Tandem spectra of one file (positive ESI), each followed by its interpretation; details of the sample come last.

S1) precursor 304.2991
m/z 58.066:11(C3H8N+) 84.960:7 91.054:67(C7H7+) 107.085:6(C8H11+) 118.004:7 119.086:6(C9H11+) 121.101:6(C9H13+) 205.936:6 212.237:28(C14H30N+) 304.299:100(precursor).
What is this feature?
Benzododecinium, CCCCCCCCCCCC[N+](C)(C)Cc1ccccc1 or a close isomer (C21H38N, [M]+). Retention time: 379 s.
Chance of each structure for C21H38N [M]+: Benzododecinium, CCCCCCCCCCCC[N+](C)(C)Cc1ccccc1, p=0.92; not listed, p=0.08

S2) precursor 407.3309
m/z 81.070:17(C6H9+) 95.086:15(C7H11+) 107.085:33(C8H11+) 133.101:16(C10H13+) 145.102:24(C11H13+) 159.117:27(C12H15+) 175.148:27(C13H19+) 189.164:15(C14H21+) 201.163:16(C15H21+) 407.331:100(precursor).
What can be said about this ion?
The ion is C29H43O+. Retention time: 380 s.

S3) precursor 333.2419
m/z 95.085:5(C7H11+) 123.044:100(C7H7O2+) 283.114:5 333.242:22(precursor).
Annotation?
The ion is C21H33O3+. Retention time: 379 s.

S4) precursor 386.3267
m/z 60.081:13(C3H10N+) 85.028:100(C4H5O2+) 386.326:52(precursor).
Identity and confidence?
acylcarnitine; CAR 15:0; C22H43NO4; [M+H]+. The spectrum gives chain length, not branching or attachment site. Retention time: 379 s.

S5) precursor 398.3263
m/z 60.081:13(C3H10N+) 85.028:100(C4H5O2+) 398.326:40(precursor).
Which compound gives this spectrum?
The ion is C23H44NO4+. Likely class: Fatty Acyls. Retention time: 377 s.

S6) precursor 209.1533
m/z 67.054:69(C5H7+) 81.070:100(C6H9+) 84.960:40 93.070:28(C7H9+) 95.086:93(C7H11+) 107.085:24(C8H11+) 117.960:27 149.132:31(C11H17+) 173.133:24(C13H17+) 209.154:43(precursor).
What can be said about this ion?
The ion is C13H21O2+. Retention time: 380 s.

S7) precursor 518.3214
m/z 86.096:15(C5H12N+) 104.107:100(C5H14NO+) 146.982:18(C2H5NaO4P+) 313.273:7(C19H37O3+) 459.248:41(C21H41NaO7P+) 518.318:6(precursor).
Best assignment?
LPC 16:0, C24H50NO7P, [M+Na]+ (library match). Retention time: 375 s.

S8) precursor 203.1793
m/z 95.085:43(C7H11+) 105.070:24(C8H9+) 107.085:27(C8H11+) 109.101:28(C8H13+) 119.085:23(C9H11+) 133.101:33(C10H13+) 147.117:40(C11H15+) 159.117:26(C12H15+) 161.133:35(C12H17+) 203.179:100(precursor).
Identity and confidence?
The ion is C15H23+. Retention time: 381 s.

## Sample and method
Organism or sample type: Mus musculus
Mass spectrometer: Q Exactive
Run details: sleep: sleep deprivation; strain: C57BL/6N; treatment: BBS (control); time: surgery; material: stool; latitude and longitude as deposited: 42.06 N, 87.67 W; extract: methanol-water (1:1); method: C18 reverse phase, positive mode, Q Exactive
Dataset: ONR Primary - Stool
Accession: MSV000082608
